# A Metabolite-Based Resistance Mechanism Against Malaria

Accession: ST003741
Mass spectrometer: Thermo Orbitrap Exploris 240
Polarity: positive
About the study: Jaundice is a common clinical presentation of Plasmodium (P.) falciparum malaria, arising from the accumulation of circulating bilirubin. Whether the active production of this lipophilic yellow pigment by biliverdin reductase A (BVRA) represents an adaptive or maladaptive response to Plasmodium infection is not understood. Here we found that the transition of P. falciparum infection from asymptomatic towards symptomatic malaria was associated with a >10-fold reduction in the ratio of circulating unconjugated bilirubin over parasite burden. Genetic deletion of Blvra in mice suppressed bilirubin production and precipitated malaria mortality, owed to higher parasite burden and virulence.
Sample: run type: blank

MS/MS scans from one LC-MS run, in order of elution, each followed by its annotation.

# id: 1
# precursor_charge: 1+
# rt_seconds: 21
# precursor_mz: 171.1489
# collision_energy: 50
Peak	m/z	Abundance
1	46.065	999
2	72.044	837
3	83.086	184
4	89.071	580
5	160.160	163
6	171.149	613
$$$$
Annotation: Best structure, with high confidence: 3-Cyclohexyl-1,1-dimethylurea, CN(C)C(=O)NC1CCCCC1 (C9H18N2O, [M+H]+). Likely class: Organic carbonic acids and derivatives. (p = 0.91).
Fragment ions: 46.065 C2H8N+ | 72.044 C3H6NO+ (C6H13N lost) | 83.086 C6H11+ (piece *C1CCCCC1) | 89.071 C3H9N2O+ (C6H10 lost) | 171.149 C9H19N2O+ precursor
Possible structures for C9H18N2O [M+H]+ (probability): 3-Cyclohexyl-1,1-dimethylurea, CN(C)C(=O)NC1CCCCC1 (91%) | something else (9%)

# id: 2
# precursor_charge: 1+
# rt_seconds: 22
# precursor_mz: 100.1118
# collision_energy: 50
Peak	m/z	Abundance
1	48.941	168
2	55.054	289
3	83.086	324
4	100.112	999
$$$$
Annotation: Ion formula C6H14N+; adduct and structure open. (p = 1.00).
Fragment ions: 55.054 C4H7+ (C2H7N lost) | 83.086 C6H11+ (NH3 lost) | 100.112 C6H14N+ precursor

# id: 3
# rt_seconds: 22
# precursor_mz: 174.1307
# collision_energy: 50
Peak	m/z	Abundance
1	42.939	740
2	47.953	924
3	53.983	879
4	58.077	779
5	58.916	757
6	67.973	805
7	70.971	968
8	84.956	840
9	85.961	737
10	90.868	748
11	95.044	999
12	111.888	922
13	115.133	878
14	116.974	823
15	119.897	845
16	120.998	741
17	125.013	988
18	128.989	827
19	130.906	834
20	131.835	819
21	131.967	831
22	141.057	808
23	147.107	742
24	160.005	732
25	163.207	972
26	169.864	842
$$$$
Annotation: Not annotated.

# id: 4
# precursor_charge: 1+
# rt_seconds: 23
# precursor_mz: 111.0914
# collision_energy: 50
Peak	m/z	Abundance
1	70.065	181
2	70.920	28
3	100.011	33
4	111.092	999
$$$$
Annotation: Ion formula C6H11N2+; adduct and structure open. (p = 0.98).
Fragment ions: 70.065 C4H8N+ (C2H3N lost) | 111.092 C6H11N2+ precursor

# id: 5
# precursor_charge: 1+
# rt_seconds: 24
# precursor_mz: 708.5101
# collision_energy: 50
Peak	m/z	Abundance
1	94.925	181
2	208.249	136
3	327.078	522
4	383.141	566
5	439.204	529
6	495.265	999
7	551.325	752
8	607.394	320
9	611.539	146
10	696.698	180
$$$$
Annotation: No confident match or formula.

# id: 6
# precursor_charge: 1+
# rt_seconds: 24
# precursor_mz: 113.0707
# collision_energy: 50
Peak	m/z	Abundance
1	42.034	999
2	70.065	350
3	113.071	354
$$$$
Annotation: Ion formula C5H9N2O+; adduct and structure open. (p = 0.90).
Fragment ions: 42.034 C2H4N+ (C3H5NO lost) | 70.065 C4H8N+ (HNCO lost) | 113.071 C5H9N2O+ precursor

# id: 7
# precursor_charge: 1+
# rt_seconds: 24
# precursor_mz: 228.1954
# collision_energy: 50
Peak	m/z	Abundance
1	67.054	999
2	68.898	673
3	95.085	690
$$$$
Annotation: Ion formula C13H26NO2+; adduct and structure open. (p = 0.98).
Fragment ions: 67.054 C5H7+ | 95.085 C7H11+

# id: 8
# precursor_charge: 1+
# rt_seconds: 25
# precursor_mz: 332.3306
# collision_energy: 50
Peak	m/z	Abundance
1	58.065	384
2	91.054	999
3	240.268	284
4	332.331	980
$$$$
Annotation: [M]+ of C23H42N: Benzyl-dimethyl-tetradecylammonium, CCCCCCCCCCCCCC[N+](C)(C)Cc1ccccc1, or an isomer much like it. Likely class: Benzene and substituted derivatives. (p = 0.97).
Fragment ions: 58.065 C3H8N+ | 91.054 C7H7+ | 240.268 C16H34N+ (C7H8 lost) | 332.331 C23H42N+ precursor
Possible structures for C23H42N [M]+ (probability): Benzyl-dimethyl-tetradecylammonium, CCCCCCCCCCCCCC[N+](C)(C)Cc1ccccc1 (97%) | something else (3%)

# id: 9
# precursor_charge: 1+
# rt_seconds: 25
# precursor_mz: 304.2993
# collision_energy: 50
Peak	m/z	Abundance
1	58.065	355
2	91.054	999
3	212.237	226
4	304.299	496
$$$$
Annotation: [M]+ of C21H38N: Benzododecinium, CCCCCCCCCCCC[N+](C)(C)Cc1ccccc1, or an isomer much like it. Likely class: Benzene and substituted derivatives. (p = 0.97).
Fragment ions: 58.065 C3H8N+ | 91.054 C7H7+ | 212.237 C14H30N+ (C7H8 lost) | 304.299 C21H38N+ precursor
Possible structures for C21H38N [M]+ (probability): Benzododecinium, CCCCCCCCCCCC[N+](C)(C)Cc1ccccc1 (97%) | something else (3%)

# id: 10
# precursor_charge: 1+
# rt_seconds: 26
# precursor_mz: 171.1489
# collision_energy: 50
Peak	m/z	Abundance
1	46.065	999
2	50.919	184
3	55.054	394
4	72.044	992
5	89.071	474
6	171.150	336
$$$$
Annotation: Likely formula C9H18N2O ([M+H]+, ion C9H19N2O+). Likely class: Organic carbonic acids and derivatives. (p = 0.99).
Fragment ions: 46.065 C2H8N+ | 55.054 C4H7+ | 72.044 C3H6NO+ (C6H13N lost) | 89.071 C3H9N2O+ (C6H10 lost) | 171.150 C9H19N2O+ precursor
Possible structures for C9H18N2O [M+H]+ (probability): 3-Cyclohexyl-1,1-dimethylurea, CN(C)C(=O)NC1CCCCC1 (19%) | something else (81%)

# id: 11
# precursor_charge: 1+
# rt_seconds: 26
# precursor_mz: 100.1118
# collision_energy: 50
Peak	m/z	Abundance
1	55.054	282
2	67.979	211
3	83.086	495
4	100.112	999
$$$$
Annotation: Ion formula C6H14N+; adduct and structure open. (p = 1.00).
Fragment ions: 55.054 C4H7+ (C2H7N lost) | 83.086 C6H11+ (NH3 lost) | 100.112 C6H14N+ precursor

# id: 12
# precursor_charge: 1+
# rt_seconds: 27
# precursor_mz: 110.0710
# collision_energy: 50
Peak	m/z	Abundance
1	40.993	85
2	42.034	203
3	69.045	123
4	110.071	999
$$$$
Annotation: Ion formula C5H8N3+; adduct and structure open. (p = 1.00).
Fragment ions: 42.034 C2H4N+ (C3H4N2 lost) | 69.045 C3H5N2+ (C2H3N lost) | 110.071 C5H8N3+ precursor

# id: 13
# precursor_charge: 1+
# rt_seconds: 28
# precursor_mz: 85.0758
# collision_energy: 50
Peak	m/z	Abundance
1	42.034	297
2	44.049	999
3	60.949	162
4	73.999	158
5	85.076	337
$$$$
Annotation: Ion formula C4H9N2+; adduct and structure open. (p = 0.93).
Fragment ions: 42.034 C2H4N+ (C2H5N lost) | 44.049 C2H6N+ (C2H3N lost) | 85.076 C4H9N2+ precursor

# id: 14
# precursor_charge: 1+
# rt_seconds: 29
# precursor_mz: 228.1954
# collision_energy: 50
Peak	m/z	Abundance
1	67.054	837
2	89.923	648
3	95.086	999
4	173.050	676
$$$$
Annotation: Ion formula C13H26NO2+; adduct and structure open. (p = 0.98).
Fragment ions: 67.054 C5H7+ | 95.086 C7H11+

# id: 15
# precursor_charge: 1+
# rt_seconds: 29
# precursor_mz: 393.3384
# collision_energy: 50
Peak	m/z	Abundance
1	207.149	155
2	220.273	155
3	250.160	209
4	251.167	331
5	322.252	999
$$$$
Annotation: Not annotated.

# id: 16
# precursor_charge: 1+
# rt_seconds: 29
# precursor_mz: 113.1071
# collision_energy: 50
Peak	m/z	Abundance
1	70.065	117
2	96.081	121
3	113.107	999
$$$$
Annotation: Ion formula C6H13N2+; adduct and structure open. (p = 1.00).
Fragment ions: 70.065 C4H8N+ (C2H5N lost) | 96.081 C6H10N+ (NH3 lost) | 113.107 C6H13N2+ precursor
Possible structures for C6H12N2 [M+H]+ (probability): 2,4,5-trimethyl-2,3-dihydro-1H-imidazole, CC1=C(C)NC(C)N1 (6%) | 5,6-dimethyl-1,2,3,6-tetrahydropyrazine, CC1=NCCNC1C (6%) | 1,2,3,6,7,8-hexahydro-1,4-diazocine, C1=NCCNCCC1 (6%) | 1-[(2R)-pyrrolidin-2-yl]ethanimine, CC(=N)C1CCCN1 (3%) | something else (79%)

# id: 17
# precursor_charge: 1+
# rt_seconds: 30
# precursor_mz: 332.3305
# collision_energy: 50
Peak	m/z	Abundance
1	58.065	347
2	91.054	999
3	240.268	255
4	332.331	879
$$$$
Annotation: Ion formula C23H42N+; adduct and structure open. Likely class: Benzene and substituted derivatives. (p = 1.00).
Fragment ions: 58.065 C3H8N+ | 91.054 C7H7+ | 240.268 C16H34N+ (C7H8 lost) | 332.331 C23H42N+ precursor

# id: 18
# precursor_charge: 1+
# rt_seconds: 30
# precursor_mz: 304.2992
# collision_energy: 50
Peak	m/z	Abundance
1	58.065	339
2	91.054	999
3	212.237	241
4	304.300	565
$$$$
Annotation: [M]+ of C21H38N: Benzododecinium, CCCCCCCCCCCC[N+](C)(C)Cc1ccccc1, or an isomer much like it. Likely class: Benzene and substituted derivatives. (p = 0.97).
Fragment ions: 58.065 C3H8N+ | 91.054 C7H7+ | 212.237 C14H30N+ (C7H8 lost) | 304.300 C21H38N+ precursor
Possible structures for C21H38N [M]+ (probability): Benzododecinium, CCCCCCCCCCCC[N+](C)(C)Cc1ccccc1 (97%) | something else (3%)
